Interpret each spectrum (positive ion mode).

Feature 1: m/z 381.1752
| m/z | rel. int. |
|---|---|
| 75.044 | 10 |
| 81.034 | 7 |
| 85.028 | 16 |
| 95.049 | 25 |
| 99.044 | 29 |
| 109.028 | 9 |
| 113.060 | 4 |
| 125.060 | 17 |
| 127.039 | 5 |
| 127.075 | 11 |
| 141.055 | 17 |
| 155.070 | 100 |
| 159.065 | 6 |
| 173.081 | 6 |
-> The ion is C16H29O10+. Retention time: 6.6 min.
Assigned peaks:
  173.081 C8H13O4+
  159.065 C7H11O4+
  155.070 C8H11O3+
  141.055 C7H9O3+
  127.075 C7H11O2+
  127.039 C6H7O3+
  125.060 C7H9O2+
  113.060 C6H9O2+
  109.028 C6H5O2+
  99.044 C5H7O2+
  95.049 C6H7O+
  85.028 C4H5O2+
  81.034 C5H5O+
  75.044 C3H7O2+
Ranked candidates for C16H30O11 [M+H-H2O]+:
  COCC1OC(OC2C(COC)OC(O)C(OC)C2O)C(OC)C(O)C1O, p=0.30
  COCC1OC(OC2C(COC)OC(O)C(O)C2OC)C(O)C(OC)C1O, p=0.12
  other, p=0.58

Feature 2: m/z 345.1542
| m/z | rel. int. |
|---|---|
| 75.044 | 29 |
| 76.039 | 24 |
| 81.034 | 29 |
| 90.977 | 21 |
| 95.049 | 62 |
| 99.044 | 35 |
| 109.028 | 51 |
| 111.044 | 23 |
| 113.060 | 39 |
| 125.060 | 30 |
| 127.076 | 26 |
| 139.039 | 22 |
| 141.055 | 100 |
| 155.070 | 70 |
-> The ion is C16H25O8+. Retention time: 6.7 min.
Assigned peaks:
  155.070 C8H11O3+
  141.055 C7H9O3+
  139.039 C7H7O3+
  127.076 C7H11O2+
  125.060 C7H9O2+
  113.060 C6H9O2+
  111.044 C6H7O2+
  109.028 C6H5O2+
  99.044 C5H7O2+
  95.049 C6H7O+
  81.034 C5H5O+
  75.044 C3H7O2+

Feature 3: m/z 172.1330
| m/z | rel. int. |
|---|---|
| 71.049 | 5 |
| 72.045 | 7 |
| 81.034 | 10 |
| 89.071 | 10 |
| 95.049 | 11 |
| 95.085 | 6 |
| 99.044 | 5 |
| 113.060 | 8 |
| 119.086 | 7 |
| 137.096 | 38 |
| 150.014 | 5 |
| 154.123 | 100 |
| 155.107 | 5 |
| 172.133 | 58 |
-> Level 3: C9H17NO2 | [M+H]+ | gabapentin or isomer | NCC1(CC(=O)O)CCCCC1. (Carboxylic acids and derivatives). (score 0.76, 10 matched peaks). Retention time: 6.8 min.
Assigned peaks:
  172.133 C9H18NO2+ (precursor)
  155.107 C9H15O2+ loss of NH3
  154.123 C9H16NO+ loss of H2O
  137.096 C9H13O+ loss of H2O + NH3
  119.086 C9H11+ loss of 2 H2O + NH3
  95.085 C7H11+ loss of C2H7NO2

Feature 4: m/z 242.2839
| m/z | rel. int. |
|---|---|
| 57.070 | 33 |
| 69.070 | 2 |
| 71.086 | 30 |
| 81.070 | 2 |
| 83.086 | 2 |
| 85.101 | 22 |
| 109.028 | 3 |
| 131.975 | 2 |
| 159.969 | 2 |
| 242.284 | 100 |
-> The ion is C16H36N+. Class: Organonitrogen compounds. Retention time: 6.6 min.
Assigned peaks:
  242.284 C16H36N+ (precursor)
  85.101 C6H13+
  83.086 C6H11+
  71.086 C5H11+
  69.070 C5H9+
  57.070 C4H9+

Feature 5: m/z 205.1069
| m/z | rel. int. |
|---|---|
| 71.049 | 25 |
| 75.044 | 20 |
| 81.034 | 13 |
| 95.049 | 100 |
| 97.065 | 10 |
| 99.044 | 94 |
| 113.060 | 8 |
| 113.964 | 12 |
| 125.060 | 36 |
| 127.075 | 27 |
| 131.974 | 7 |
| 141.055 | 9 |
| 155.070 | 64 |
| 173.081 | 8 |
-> The ion is C9H17O5+. Retention time: 6.4 min.
Assigned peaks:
  173.081 C8H13O4+ loss of CH4O
  155.070 C8H11O3+ loss of CH6O2
  141.055 C7H9O3+ loss of C2H8O2
  127.075 C7H11O2+ loss of C2H6O3
  125.060 C7H9O2+ loss of C2H8O3
  113.060 C6H9O2+ loss of C3H8O3
  99.044 C5H7O2+
  97.065 C6H9O+
  95.049 C6H7O+
  81.034 C5H5O+
  75.044 C3H7O2+
  71.049 C4H7O+

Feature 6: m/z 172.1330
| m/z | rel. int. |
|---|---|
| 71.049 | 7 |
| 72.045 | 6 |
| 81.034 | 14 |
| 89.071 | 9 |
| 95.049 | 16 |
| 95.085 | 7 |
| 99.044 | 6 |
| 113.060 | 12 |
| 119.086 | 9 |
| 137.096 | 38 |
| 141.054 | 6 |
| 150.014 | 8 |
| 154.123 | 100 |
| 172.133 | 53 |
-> Formula C9H17NO2, ion [M+H]+. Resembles gabapentin (NCC1(CC(=O)O)CCCCC1) but not peak for peak; possibly an isomer. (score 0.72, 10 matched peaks). Retention time: 6.5 min.
Assigned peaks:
  172.133 C9H18NO2+ (precursor)
  154.123 C9H16NO+ loss of H2O
  137.096 C9H13O+ loss of H2O + NH3
  119.086 C9H11+ loss of 2 H2O + NH3
  95.085 C7H11+ loss of C2H7NO2

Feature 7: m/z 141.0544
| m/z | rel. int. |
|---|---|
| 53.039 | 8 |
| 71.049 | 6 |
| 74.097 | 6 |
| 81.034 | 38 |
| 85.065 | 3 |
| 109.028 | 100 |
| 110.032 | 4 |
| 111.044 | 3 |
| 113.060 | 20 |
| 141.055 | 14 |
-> The ion is C7H9O3+. Retention time: 6.6 min.
Assigned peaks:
  141.055 C7H9O3+ (precursor)
  113.060 C6H9O2+ loss of CO
  109.028 C6H5O2+ loss of CH4O
  81.034 C5H5O+ loss of C2H4O2
  71.049 C4H7O+ loss of C3H2O2
  53.039 C4H5+ loss of C3H4O3

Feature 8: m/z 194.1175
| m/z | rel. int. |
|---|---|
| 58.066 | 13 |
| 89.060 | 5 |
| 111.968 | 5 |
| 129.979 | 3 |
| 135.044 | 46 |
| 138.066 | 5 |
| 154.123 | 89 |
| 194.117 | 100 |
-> The ion is C11H16NO2+. Retention time: 6.6 min.
Assigned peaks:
  194.117 C11H16NO2+ (precursor)
  135.044 C8H7O2+ loss of C3H9N
  58.066 C3H8N+

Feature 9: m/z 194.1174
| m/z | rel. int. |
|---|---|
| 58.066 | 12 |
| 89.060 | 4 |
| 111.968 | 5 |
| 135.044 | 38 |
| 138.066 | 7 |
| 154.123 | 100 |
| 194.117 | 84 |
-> The ion is C11H16NO2+. Retention time: 6.3 min.
Assigned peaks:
  194.117 C11H16NO2+ (precursor)
  135.044 C8H7O2+ loss of C3H9N
  58.066 C3H8N+

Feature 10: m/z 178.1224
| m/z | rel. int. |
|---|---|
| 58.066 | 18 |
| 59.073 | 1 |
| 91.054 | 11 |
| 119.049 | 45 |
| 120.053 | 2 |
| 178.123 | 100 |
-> The ion is C11H16NO+. Class: Benzene and substituted derivatives. Retention time: 6.7 min.
Assigned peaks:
  178.123 C11H16NO+ (precursor)
  119.049 C8H7O+ loss of C3H9N
  91.054 C7H7+ loss of C4H9NO
  58.066 C3H8N+
Ranked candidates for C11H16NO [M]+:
  (3-formylphenyl)methyl-trimethylazanium, C[N+](C)(C)Cc1cccc(C=O)c1, p=0.34
  (2-formylphenyl)methyl-trimethylazanium, C[N+](C)(C)Cc1ccccc1C=O, p=0.27
  trimethyl(phenacyl)azanium, C[N+](C)(C)CC(=O)c1ccccc1, p=0.16
  (4-formylphenyl)methyl-trimethylazanium, C[N+](C)(C)Cc1ccc(C=O)cc1, p=0.04
  other, p=0.19

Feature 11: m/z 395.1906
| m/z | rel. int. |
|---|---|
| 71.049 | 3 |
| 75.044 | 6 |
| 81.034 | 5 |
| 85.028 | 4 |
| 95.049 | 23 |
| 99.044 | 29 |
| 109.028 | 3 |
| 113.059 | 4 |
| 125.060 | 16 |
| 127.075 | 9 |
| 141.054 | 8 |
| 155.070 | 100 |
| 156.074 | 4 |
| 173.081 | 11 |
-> Likely formula C17H30O10 ([M+H]+, ion C17H31O10+). Retention time: 6.7 min.
Assigned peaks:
  173.081 C8H13O4+
  155.070 C8H11O3+
  141.054 C7H9O3+
  127.075 C7H11O2+
  125.060 C7H9O2+
  99.044 C5H7O2+
  95.049 C6H7O+
  81.034 C5H5O+
  75.044 C3H7O2+
Ranked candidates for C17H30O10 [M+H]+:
  COCC1OC(OC2C3COC(O3)C(OC)C2OC)C(OC)C(OC)C1O (in silico), p=0.10
  COCC1OC(OC2C3COC(O3)C(O)C2OC)C(OC)C(OC)C1OC (in silico), p=0.03
  COCC1OC(OC2C=C(OC)C(O)OC2CO)C(OC)C(OC)C1OC, p=0.03
  COCC1OC(OC2C3COC(O3)C(OC)C2OC)C(O)C(OC)C1OC (in silico), p=0.03
  other, p=0.81

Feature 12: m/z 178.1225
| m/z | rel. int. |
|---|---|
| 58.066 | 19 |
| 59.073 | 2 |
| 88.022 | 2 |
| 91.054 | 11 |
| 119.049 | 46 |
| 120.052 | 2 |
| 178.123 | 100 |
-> The ion is C11H16NO+. Class: Benzene and substituted derivatives. Retention time: 6.4 min.
Assigned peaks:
  178.123 C11H16NO+ (precursor)
  119.049 C8H7O+ loss of C3H9N
  91.054 C7H7+ loss of C4H9NO
  58.066 C3H8N+
Ranked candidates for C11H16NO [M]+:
  (3-formylphenyl)methyl-trimethylazanium, C[N+](C)(C)Cc1cccc(C=O)c1, p=0.34
  (2-formylphenyl)methyl-trimethylazanium, C[N+](C)(C)Cc1ccccc1C=O, p=0.27
  trimethyl(phenacyl)azanium, C[N+](C)(C)CC(=O)c1ccccc1, p=0.16
  (4-formylphenyl)methyl-trimethylazanium, C[N+](C)(C)Cc1ccc(C=O)cc1, p=0.04
  other, p=0.19

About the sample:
Sample origin: Homo sapiens
Acquired on: Q Exactive
Sample: method: C18 RP UHPLC positive, Q Exactive; treatment: stored dry (no buffer); material: stool
Study: Neurogerm Core buffer-stored samples.
Keywords: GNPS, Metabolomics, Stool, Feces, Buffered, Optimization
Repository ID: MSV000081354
